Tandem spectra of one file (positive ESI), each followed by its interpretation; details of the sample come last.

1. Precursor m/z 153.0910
strong (>30%): 79.0545 [C6H7+ (C3H6O2 lost)] 85.0650 [C5H9O+ (C4H4O lost)] 93.0700 [C7H9+ (C2H4O2 lost)] 95.0492 [C6H7O+ (C3H6O lost)] 107.0856 [C8H11+ (CH2O2 lost)] 111.0804 [C7H11O+ (C2H2O lost)] 135.0805 [C9H11O+ (H2O lost)] 153.0912 [precursor]
medium (5-30%): 55.0548 [C4H7+ (C5H6O2 lost)] 67.0546 [C5H7+ (C4H6O2 lost)] 81.0700 [C6H9+ (C3H4O2 lost)] 83.0493 [C5H7O+ (C4H6O lost)] 107.0491 [C7H7O+ (C2H6O lost)] 109.0651 [C7H9O+ (C2H4O lost)] 109.1012 [C8H13+ (CO2 lost)] 111.0441 [C6H7O2+ (C3H6 lost)] 125.0964 [C8H13O+ (CO lost)] 135.1165
ID: Ion formula C9H13O2+; adduct and structure open. Confidence 1.00. RT = 2.2 min

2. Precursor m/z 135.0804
strong (>30%): 79.0545 [C6H7+ (C3H4O lost)] 91.0544 [C7H7+ (C2H4O lost)] 93.0700 [C7H9+ (C2H2O lost)] 107.0856 [C8H11+ (CO lost)] 135.0804 [precursor]
medium (5-30%): 55.0184 [C3H3O+ (C6H8 lost)] 67.0546 [C5H7+ (C4H4O lost)] 95.0492 [C6H7O+ (C3H4 lost)] 105.0699 [C8H9+ (CH2O lost)] 107.0492 [C7H7O+ (C2H4 lost)] 109.0648 [C7H9O+ (C2H2 lost)] 115.0545 117.0699 [C9H9+ (H2O lost)] 119.0857
weak (<5%): 55.0548 [C4H7+ (C5H4O lost)] 69.0339 [C4H5O+ (C5H6 lost)] 69.0702 119.0602
ID: Ion formula C9H11O+; adduct and structure open. Confidence 1.00. RT = 2.2 min

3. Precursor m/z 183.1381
strong (>30%): 71.0495 [C4H7O+ (C7H12O lost)] 97.0649 [C6H9O+ (C5H10O lost)] 99.0442 [C5H7O2+ (C6H12 lost)] 99.0805 [C6H11O+ (C5H8O lost)] 183.1379 [precursor]
medium (5-30%): 73.0651 [C4H9O+ (C7H10O lost)] 81.0701 [C6H9+ (C5H10O2 lost)] 93.0700 [C7H9+ (C4H10O2 lost)] 95.0856 [C7H11+ (C4H8O2 lost)] 107.0856 [C8H11+ (C3H8O2 lost)] 109.0649 [C7H9O+ (C4H10O lost)] 109.1014 [C8H13+ (C3H6O2 lost)] 121.1014 123.0805 [C8H11O+ (C3H8O lost)] 123.1167 [C9H15+ (C2H4O2 lost)] 137.0962 [C9H13O+ (C2H6O lost)] 165.0915 165.1276 [C11H17O+ (H2O lost)]
ID: Ion formula C11H19O2+; adduct and structure open. Confidence 1.00. RT = 2.3 min

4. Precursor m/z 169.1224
strong (>30%): 69.0702 [C5H9+ (C5H8O2 lost)] 71.0495 [C4H7O+ (C6H10O lost)] 95.0855 [C7H11+ (C3H6O2 lost)] 99.0441 [C5H7O2+ (C5H10 lost)] 109.1013 [C8H13+ (C2H4O2 lost)] 169.1224 [precursor]
medium (5-30%): 67.0546 [C5H7+ (C5H10O2 lost)] 81.0701 [C6H9+ (C4H8O2 lost)] 95.0492 [C6H7O+ (C4H10O lost)] 107.0856 [C8H11+ (C2H6O2 lost)] 109.0649 [C7H9O+ (C3H8O lost)] 111.0804 [C7H11O+ (C3H6O lost)] 113.0598 [C6H9O2+ (C4H8 lost)] 123.0805 [C8H11O+ (C2H6O lost)] 123.1169 [C9H15+ (CH2O2 lost)] 125.0961 [C8H13O+ (C2H4O lost)] 133.1012 151.1118 [C10H15O+ (H2O lost)]
ID: Ion formula C10H17O2+; adduct and structure open. Confidence 1.00. RT = 2.3 min

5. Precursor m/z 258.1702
strong (>30%): 85.0286 [C4H5O2+ (C9H19NO2 lost)] 258.1701 [precursor]
medium (5-30%): 97.0648 [C6H9O+ (C7H15NO3 lost)] 199.0965 [C10H15O4+ (C3H9N lost)]
weak (<5%): 60.0813 [C3H10N+ (C10H14O4 lost)] 115.0753 [C6H11O2+ (C7H13NO2 lost)]
ID: acylcarnitine; CAR 6:1; C13H23NO4; [M+H]+. Double-bond position and branching are not determined. RT = 2.3 min

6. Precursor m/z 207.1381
strong (>30%): 119.0857 [C9H11+ (C4H8O2 lost)] 121.1012 149.0961 [C10H13O+ (C3H6O lost)] 161.1325 189.1274 [C13H17O+ (H2O lost)] 207.1380 [precursor]
medium (5-30%): 105.0699 [C8H9+ (C5H10O2 lost)] 107.0856 [C8H11+ (C5H8O2 lost)] 109.0650 [C7H9O+ (C6H10O lost)] 123.0805 [C8H11O+ (C5H8O lost)] 147.0806 [C10H11O+ (C3H8O lost)] 147.1167 151.0754 [C9H11O2+ (C4H8 lost)] 161.0962 [C11H13O+ (C2H6O lost)] 163.1122 [C11H15O+ (C2H4O lost)] 165.1274 [C11H17O+ (C2H2O lost)] 171.1170 189.0918
ID: C13H19O2+; most likely C13H18O2 as [M+H]+. No structure assigned. Confidence 0.78. RT = 2.3 min.
Candidates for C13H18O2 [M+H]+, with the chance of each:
- 4-Oxo-b-ionone, CC(=O)C=CC1=C(C)C(=O)CCC1(C)C: 0.07
- CC1=CCC2(O1)C(C)=CC(=O)CC2(C)C: 0.06
- 3,5,5-trimethyl-4-[(E)-3-oxobut-1-enyl]cyclohex-3-en-1-one, CC(=O)C=CC1=C(C)CC(=O)CC1(C)C: 0.05
- something else: 0.82

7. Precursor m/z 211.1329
strong (>30%): 99.0441 [C5H7O2+ (C7H12O lost)]
medium (5-30%): 71.0494 [C4H7O+ (C8H12O2 lost)] 93.0699 [C7H9+ (C5H10O3 lost)] 95.0493 [C6H7O+ (C6H12O2 lost)] 95.0855 [C7H11+ (C5H8O3 lost)] 107.0854 [C8H11+ (C4H8O3 lost)] 109.0648 [C7H9O+ (C5H10O2 lost)] 119.0856 [C9H11+ (C3H8O3 lost)] 123.0801 [C8H11O+ (C4H8O2 lost)] 133.1016 135.0804 [C9H11O+ (C3H8O2 lost)] 147.0804 [C10H11O+ (C2H8O2 lost)] 151.1118 [C10H15O+ (C2H4O2 lost)] 153.0911 [C9H13O2+ (C3H6O lost)] 165.0905 [C10H13O2+ (C2H6O lost)] 169.1225 [C10H17O2+ (C2H2O lost)] 193.1219 [C12H17O2+ (H2O lost)] 211.1298
ID: Ion formula C12H19O3+; adduct and structure open. Confidence 1.00. RT = 2.3 min

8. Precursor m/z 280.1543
strong (>30%): 85.0286 [C4H5O2+ acylcarnitine marker] 280.1545 [precursor]
medium (5-30%): 60.0813 [C3H10N+ protonated trimethylamine] 91.0543 [C7H7+ benzyl/tropylium] 221.0812 [C12H13O4+ (piece *CC(CC(=O)O)OC(=O)Cc1ccccc1)]
weak (<5%): 144.1021 [C7H14NO2+ (C8H8O2 lost)]
ID: [M]+ of Phenylacetyl-carnitine (C15H22NO4); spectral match. C[N+](C)(C)CC(CC(=O)O)OC(=O)Cc1ccccc1. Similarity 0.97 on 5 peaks. RT = 2.3 min

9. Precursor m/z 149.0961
strong (>30%): 93.0699 [C7H9+ (C3H4O lost)] 105.0335 [C7H5O+ (C3H8 lost)] 121.1012 149.0961 [precursor]
medium (5-30%): 79.0544 [C6H7+ (C4H6O lost)] 91.0542 [C7H7+ (C3H6O lost)] 105.0699 [C8H9+ (C2H4O lost)] 107.0489 [C7H7O+ (C3H6 lost)] 107.0856 [C8H11+ (C2H2O lost)] 121.0283 121.0649 [C8H9O+ (C2H4 lost)] 125.9611 131.0856
weak (<5%): 55.0183 [C3H3O+ (C7H10 lost)] 65.0389 [C5H5+ (C5H8O lost)] 95.0492 [C6H7O+ (C4H6 lost)] 107.9504 130.9663
ID: Ion formula C10H13O+; adduct and structure open. Confidence 1.00. RT = 2.4 min

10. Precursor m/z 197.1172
strong (>30%): 81.0700 [C6H9+ (C5H8O3 lost)] 95.0492 [C6H7O+ (C5H10O2 lost)] 107.0855 [C8H11+ (C3H6O3 lost)] 109.0648 [C7H9O+ (C4H8O2 lost)] 109.1011 [C8H13+ (C3H4O3 lost)] 123.0803 [C8H11O+ (C3H6O2 lost)] 133.1011 137.0962 [C9H13O+ (C2H4O2 lost)] 151.1119 [C10H15O+ (CH2O2 lost)] 161.0966 [C11H13O+ (2 H2O lost)] 179.1065 [C11H15O2+ (H2O lost)] 197.1165 [precursor]
medium (5-30%): 93.0698 [C7H9+ (C4H8O3 lost)] 99.0442 [C5H7O2+ (C6H10O lost)] 113.0598 [C6H9O2+ (C5H8O lost)] 119.0857 [C9H11+ (C2H6O3 lost)] 127.1117 [C8H15O+ (C3H2O2 lost)] 151.0753 [C9H11O2+ (C2H6O lost)]
ID: Ion formula C11H17O3+; adduct and structure open. Confidence 0.99. RT = 2.4 min

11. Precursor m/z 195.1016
strong (>30%): 121.1012 135.0804 [C9H11O+ (C2H4O2 lost)] 136.0476 149.0961 [C10H13O+ (CH2O2 lost)] 177.0911 [C11H13O2+ (H2O lost)] 195.1012 [precursor]
medium (5-30%): 81.0700 [C6H9+ (C5H6O3 lost)] 93.0698 [C7H9+ (C4H6O3 lost)] 99.0441 [C5H7O2+ (C6H8O lost)] 105.0701 [C8H9+ (C3H6O3 lost)] 107.0857 [C8H11+ (C3H4O3 lost)] 109.0645 [C7H9O+ (C4H6O2 lost)] 123.0802 [C8H11O+ (C3H4O2 lost)] 125.0597 [C7H9O2+ (C4H6O lost)] 131.0855 135.0440 [C8H7O2+ (C3H8O lost)] 135.1170 167.1072 [C10H15O2+ (CO lost)]
ID: C11H15O3+; most likely C11H14O3 as [M+H]+. No structure assigned. Confidence 0.89. RT = 2.4 min.
Candidates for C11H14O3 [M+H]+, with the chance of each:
- Dehydrololiolide, (R)-, CC1(C)CC(=O)CC2(C)OC(=O)C=C12: 0.13
- something else: 0.87

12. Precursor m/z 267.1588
strong (>30%): 191.1069 [C12H15O2+ (C3H8O2 lost)] 209.1172 [C12H17O3+ (C3H6O lost)] 249.1483 [C15H21O3+ (H2O lost)] 267.1578 [precursor]
medium (5-30%): 81.0702 [C6H9+ (C9H14O4 lost)] 99.0441 [C5H7O2+ (C10H16O2 lost)] 101.0598 [C5H9O2+ (C10H14O2 lost)] 111.0804 [C7H11O+ (C8H12O3 lost)] 123.0806 [C8H11O+ (C7H12O3 lost)] 125.0598 [C7H9O2+ (C8H14O2 lost)] 125.0960 [C8H13O+ (C7H10O3 lost)] 135.0806 [C9H11O+ (C6H12O3 lost)] 149.0962 [C10H13O+ (C5H10O3 lost)] 163.1118 [C11H15O+ (C4H8O3 lost)] 167.1066 [C10H15O2+ (C5H8O2 lost)] 189.1277 [C13H17O+ (C2H6O3 lost)] 207.1378 [C13H19O2+ (C2H4O2 lost)] 231.1375 [C15H19O2+ (2 H2O lost)]
ID: Ion formula C15H23O4+; adduct and structure open. Confidence 1.00. RT = 2.4 min

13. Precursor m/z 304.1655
strong (>30%): 72.0811 [C4H10N+] 188.0706 [C11H10NO2+ (C5H12N2O lost)] 205.0975 [C11H13N2O2+ (C5H9NO lost)]
medium (5-30%): 55.0547 [C4H7+] 132.0807 [C9H10N+ (C7H12N2O3 lost)] 144.0811 [C10H10N+ (C6H12N2O3 lost)] 146.0601 [C9H8NO+ (C7H14N2O2 lost)] 159.0916 [C10H11N2+ (C6H11NO3 lost)] 287.1392 [C16H19N2O3+ (NH3 lost)] 304.1646 [precursor]
weak (<5%): 152.8635
ID: C16H21N3O3, [M+H]+: Val-trp or an isomer (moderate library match). CC(C)C(N)C(=O)NC(Cc1c[nH]c2ccccc12)C(=O)O. (Carboxylic acids and derivatives). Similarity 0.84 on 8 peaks. RT = 2.4 min

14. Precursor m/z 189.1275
strong (>30%): 171.1170 189.1274 [precursor]
medium (5-30%): 81.0699 [C6H9+ (C7H8O lost)] 91.0543 [C7H7+ (C6H10O lost)] 105.0698 [C8H9+ (C5H8O lost)] 107.0855 [C8H11+ (C5H6O lost)] 119.0858 [C9H11+ (C4H6O lost)] 131.0857 133.1011 143.0858 [C11H11+ (C2H6O lost)] 145.1014 147.0807 [C10H11O+ (C3H6 lost)] 147.1171 156.0936 [C12H12+•] 159.1169 161.0964 [C11H13O+ (C2H4 lost)] 161.1328 174.1040 [C12H14O+•]
ID: Ion formula C13H17O+; adduct and structure open. Confidence 1.00. RT = 2.4 min

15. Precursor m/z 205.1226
strong (>30%): 205.1226 [precursor]
medium (5-30%): 93.0701 [C7H9+ (C6H8O2 lost)] 105.0700 [C8H9+ (C5H8O2 lost)] 107.0856 [C8H11+ (C5H6O2 lost)] 109.0649 [C7H9O+ (C6H8O lost)] 119.0858 [C9H11+ (C4H6O2 lost)] 121.0649 [C8H9O+ (C5H8O lost)] 121.1013 131.0854 135.0801 [C9H11O+ (C4H6O lost)] 145.1013 147.0804 [C10H11O+ (C3H6O lost)] 149.0603 [C9H9O2+ (C4H8 lost)] 159.0807 [C11H11O+ (C2H6O lost)] 159.1170 163.1116 [C11H15O+ (C2H2O lost)] 177.1273 [C12H17O+ (CO lost)] 187.1120 [C13H15O+ (H2O lost)]
ID: Ion formula C13H17O2+; adduct and structure open. Confidence 1.00. RT = 2.5 min

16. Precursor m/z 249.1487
strong (>30%): 189.1274 [C13H17O+ (C2H4O2 lost)] 231.1378 [C15H19O2+ (H2O lost)] 249.1479 [precursor]
medium (5-30%): 105.0698 [C8H9+ (C7H12O3 lost)] 109.0648 [C7H9O+ (C8H12O2 lost)] 119.0855 [C9H11+ (C6H10O3 lost)] 123.0806 [C8H11O+ (C7H10O2 lost)] 133.1011 145.1008 147.1168 161.0960 [C11H13O+ (C4H8O2 lost)] 163.1117 [C11H15O+ (C4H6O2 lost)] 171.1169 185.1326 [C14H17+ (CH2O2 + H2O lost)] 191.1068 [C12H15O2+ (C3H6O lost)] 203.1431 [C14H19O+ (CH2O2 lost)] 217.0556 226.0598
ID: Ion formula C15H21O3+; adduct and structure open. Class: Prenol lipids. Confidence 1.00. RT = 2.5 min

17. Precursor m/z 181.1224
strong (>30%): 93.0699 [C7H9+ (C4H8O2 lost)] 121.1011 135.0805 [C9H11O+ (C2H6O lost)] 163.1118 [C11H15O+ (H2O lost)] 181.1221 [precursor]
medium (5-30%): 71.0496 [C4H7O+ (C7H10O lost)] 95.0491 [C6H7O+ (C5H10O lost)] 97.0647 [C6H9O+ (C5H8O lost)] 99.0441 [C5H7O2+ (C6H10 lost)] 107.0856 [C8H11+ (C3H6O2 lost)] 109.0648 [C7H9O+ (C4H8O lost)] 119.0854 [C9H11+ (C2H6O2 lost)] 121.0651 [C8H9O+ (C3H8O lost)] 123.0804 [C8H11O+ (C3H6O lost)] 135.1167 139.0754 [C8H11O2+ (C3H6 lost)] 145.1014 163.0755
ID: Ion formula C11H17O2+; adduct and structure open. Confidence 1.00. RT = 2.5 min

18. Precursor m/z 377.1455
strong (>30%): 243.0877 [C12H11N4O2+ (piece *n1c2nc(=O)[nH]c(=O)c-2nc2cc(C)c(C)cc21)] 377.1458 [precursor]
medium (5-30%): 57.0340 [C3H5O+] 69.0338 [C4H5O+] 99.0441 [C5H7O2+] 172.0870 [C10H10N3+] 216.0768 [C11H10N3O2+ (C6H11NO4 lost)]
weak (<5%): 61.0289 [C2H5O2+] 71.0131 [C3H3O2+] 71.0495 [C4H7O+] 75.0443 [C3H7O2+] 81.0337 [C5H5O+] 117.0545 [C5H9O3+] 200.0820 [C11H10N3O+ (C6H11NO5 lost)] 359.1346 [C17H19N4O5+ (H2O lost)]
ID: [M+H]+ of Riboflavin (C17H20N4O6); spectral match. Cc1cc2nc3c(=O)[nH]c(=O)nc-3n(CC(O)C(O)C(O)CO)c2cc1C. Compound class: Organoheterocyclic compounds / Pteridines and derivatives. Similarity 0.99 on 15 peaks. RT = 2.5 min

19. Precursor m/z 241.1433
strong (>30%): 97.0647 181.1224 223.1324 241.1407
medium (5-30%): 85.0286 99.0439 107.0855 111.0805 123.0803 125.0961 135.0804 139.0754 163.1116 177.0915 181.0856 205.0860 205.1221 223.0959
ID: Not annotated. RT = 2.5 min

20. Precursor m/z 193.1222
strong (>30%): 133.1013 147.0805 [C10H11O+ (C2H6O lost)] 147.1169 193.1224 [precursor]
medium (5-30%): 91.0543 [C7H7+ (C5H10O2 lost)] 93.0701 [C7H9+ (C5H8O2 lost)] 105.0701 [C8H9+ (C4H8O2 lost)] 107.0856 [C8H11+ (C4H6O2 lost)] 119.0856 [C9H11+ (C3H6O2 lost)] 123.0808 [C8H11O+ (C4H6O lost)] 131.0857 133.0650 [C9H9O+ (C3H8O lost)] 135.0805 [C9H11O+ (C3H6O lost)] 151.1120 [C10H15O+ (C2H2O lost)] 165.0915 [C10H13O2+ (C2H4 lost)] 165.1274 [C11H17O+ (CO lost)] 175.0759 175.1117 [C12H15O+ (H2O lost)]
ID: Ion formula C12H17O2+; adduct and structure open. Confidence 1.00. RT = 2.6 min.
Candidates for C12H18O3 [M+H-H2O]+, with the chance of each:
- Jasmonic acid, CCC=CCC1C(=O)CCC1CC(=O)O: 0.19
- something else: 0.81

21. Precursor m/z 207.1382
strong (>30%): 85.0286 [C4H5O2+ (C9H14 lost)] 95.0856 [C7H11+ (C6H8O2 lost)] 123.0805 [C8H11O+ (C5H8O lost)] 123.1169 [C9H15+ (C4H4O2 lost)] 149.0962 [C10H13O+ (C3H6O lost)] 189.1275 [C13H17O+ (H2O lost)] 207.1380 [precursor]
medium (5-30%): 105.0700 [C8H9+ (C5H10O2 lost)] 107.0856 [C8H11+ (C5H8O2 lost)] 109.1013 [C8H13+ (C5H6O2 lost)] 119.0856 [C9H11+ (C4H8O2 lost)] 121.1013 147.0805 [C10H11O+ (C3H8O lost)] 147.1170 161.0963 [C11H13O+ (C2H6O lost)] 161.1327 164.0707 165.1275 [C11H17O+ (C2H2O lost)]
ID: Ion formula C13H19O2+; adduct and structure open. Confidence 0.99. RT = 2.7 min

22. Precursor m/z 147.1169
strong (>30%): 105.0700 [C8H9+ (C3H6 lost)] 119.0857 [C9H11+ (C2H4 lost)] 147.1170
medium (5-30%): 91.0543 [C7H7+ (C4H8 lost)] 119.0493 124.0151 145.1014
weak (<5%): 55.0548 [C4H7+ (C7H8 lost)] 67.0546 79.0544 93.0701 103.0544 107.0857 117.0698 [C9H9+ (C2H6 lost)] 123.9645 129.0701 142.0258
ID: Ion formula C11H15+; adduct and structure open. Confidence 1.00. RT = 2.7 min

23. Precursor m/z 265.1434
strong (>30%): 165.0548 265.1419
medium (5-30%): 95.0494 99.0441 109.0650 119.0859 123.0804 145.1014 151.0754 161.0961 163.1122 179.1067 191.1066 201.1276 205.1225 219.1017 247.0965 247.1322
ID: No confident match or formula. RT = 2.8 min

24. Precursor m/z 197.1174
strong (>30%): 107.0856 [C8H11+ (C3H6O3 lost)] 133.1013 135.1169 161.0963 [C11H13O+ (2 H2O lost)] 179.1068 [C11H15O2+ (H2O lost)] 197.1174 [precursor]
medium (5-30%): 93.0700 [C7H9+ (C4H8O3 lost)] 105.0700 [C8H9+ (C3H8O3 lost)] 137.0961 [C9H13O+ (C2H4O2 lost)] 151.1118 [C10H15O+ (CH2O2 lost)]
weak (<5%): 91.0543 [C7H7+ (C4H10O3 lost)] 95.0492 [C6H7O+ (C5H10O2 lost)] 109.0648 [C7H9O+ (C4H8O2 lost)] 109.1013 [C8H13+ (C3H4O3 lost)] 113.0598 [C6H9O2+ (C5H8O lost)] 119.0856 [C9H11+ (C2H6O3 lost)] 121.0648 [C8H9O+ (C3H8O2 lost)] 123.1168 [C9H15+ (C2H2O3 lost)]
ID: Level 2: Loliolide | C11H16O3 | [M+H]+ | CC1(C)CC(O)CC2(C)OC(=O)C=C12. (Organoheterocyclic compounds / Benzofurans). RT = 2.8 min

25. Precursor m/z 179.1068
strong (>30%): 133.1013 179.1068 [precursor]
medium (5-30%): 91.0544 [C7H7+ (C4H8O2 lost)] 93.0700 [C7H9+ (C4H6O2 lost)] 105.0700 [C8H9+ (C3H6O2 lost)] 107.0856 [C8H11+ (C3H4O2 lost)] 119.0856 [C9H11+ (C2H4O2 lost)] 121.0649 [C8H9O+ (C3H6O lost)] 137.0961 [C9H13O+ (C2H2O lost)] 151.1120 [C10H15O+ (CO lost)] 161.0963 [C11H13O+ (H2O lost)]
weak (<5%): 81.0702 [C6H9+ (C5H6O2 lost)] 95.0492 [C6H7O+ (C5H8O lost)] 109.0648 [C7H9O+ (C4H6O lost)] 109.1013 [C8H13+ (C3H2O2 lost)] 123.1169 [C9H15+ (C2O2 lost)] 135.1170 137.0597 [C8H9O2+ (C3H6 lost)]
ID: Ion formula C11H15O2+; adduct and structure open. Confidence 1.00. RT = 2.8 min

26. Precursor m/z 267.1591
strong (>30%): 123.0805 [C8H11O+ (C7H12O3 lost)] 267.1579 [precursor]
medium (5-30%): 81.0702 [C6H9+ (C9H14O4 lost)] 93.0698 [C7H9+ (C8H14O4 lost)] 95.0856 [C7H11+ (C8H12O4 lost)] 97.0650 [C6H9O+ (C9H14O3 lost)] 107.0856 [C8H11+ (C7H12O4 lost)] 109.0650 [C7H9O+ (C8H14O3 lost)] 119.0854 [C9H11+ (C6H12O4 lost)] 125.0600 [C7H9O2+ (C8H14O2 lost)] 133.1014 135.0805 [C9H11O+ (C6H12O3 lost)] 149.0963 [C10H13O+ (C5H10O3 lost)] 151.0754 [C9H11O2+ (C6H12O2 lost)] 161.0962 [C11H13O+ (C4H10O3 lost)] 189.1276 [C13H17O+ (C2H6O3 lost)] 231.1382 [C15H19O2+ (2 H2O lost)] 249.1485 [C15H21O3+ (H2O lost)]
ID: Ion formula C15H23O4+; adduct and structure open. Confidence 1.00. RT = 2.8 min

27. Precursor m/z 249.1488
strong (>30%): 189.1276 [C13H17O+ (C2H4O2 lost)] 231.1381 [C15H19O2+ (H2O lost)] 249.1482 [precursor]
medium (5-30%): 93.0699 [C7H9+ (C8H12O3 lost)] 107.0857 [C8H11+ (C7H10O3 lost)] 119.0861 [C9H11+ (C6H10O3 lost)] 123.0803 [C8H11O+ (C7H10O2 lost)] 133.1015 135.0805 [C9H11O+ (C6H10O2 lost)] 145.1015 149.0967 [C10H13O+ (C5H8O2 lost)] 161.0960 [C11H13O+ (C4H8O2 lost)] 163.1116 [C11H15O+ (C4H6O2 lost)] 171.1171 173.0963 [C12H13O+ (C3H8O2 lost)] 185.1329 [C14H17+ (CH2O2 + H2O lost)] 191.1070 [C12H15O2+ (C3H6O lost)] 203.1432 [C14H19O+ (CH2O2 lost)]
ID: Ion formula C15H21O3+; adduct and structure open. Confidence 1.00. RT = 2.9 min

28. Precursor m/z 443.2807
strong (>30%): 69.0703 [C5H9+] 97.0651 [C6H9O+] 109.1011 [C8H13+] 329.2113 [C21H29O3+ (C6H10O2 lost)] 425.2701 [C27H37O4+ (H2O lost)] 443.2770 [precursor]
medium (5-30%): 93.0701 [C7H9+] 107.0857 [C8H11+] 123.0807 [C8H11O+] 125.0963 [C8H13O+] 143.0856 [C11H11+] 145.1012 163.1120 [C11H15O+] 165.1281 [C11H17O+] 249.1494 [C15H21O3+ (C12H18O2 lost)] 299.1640 [C19H23O3+ (C8H16O2 lost)] 311.2020 407.2599
ID: Ion formula C27H39O5+; adduct and structure open. Confidence 1.00. RT = 2.9 min

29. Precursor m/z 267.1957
strong (>30%): 69.0703 [C5H9+ (C11H18O3 lost)] 81.0701 [C6H9+ (C10H18O3 lost)] 95.0856 [C7H11+ (C9H16O3 lost)] 99.0442 [C5H7O2+ (C11H20O lost)] 107.0857 [C8H11+ (C8H16O3 lost)] 121.1013 123.0805 [C8H11O+ (C8H16O2 lost)] 133.1013 135.1168 149.0962 [C10H13O+ (C6H14O2 lost)] 151.1118 [C10H15O+ (C6H12O2 lost)] 191.1067 209.1173 [C12H17O3+ (C4H10 lost)] 249.1479 249.1852 [C16H25O2+ (H2O lost)] 267.1949 [precursor]
medium (5-30%): 145.1011 231.1382
ID: Ion formula C16H27O3+; adduct and structure open. Confidence 0.94. RT = 3.0 min

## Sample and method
Source given for the study: environmental samples
Mass spectrometer: Q Exactive
Method: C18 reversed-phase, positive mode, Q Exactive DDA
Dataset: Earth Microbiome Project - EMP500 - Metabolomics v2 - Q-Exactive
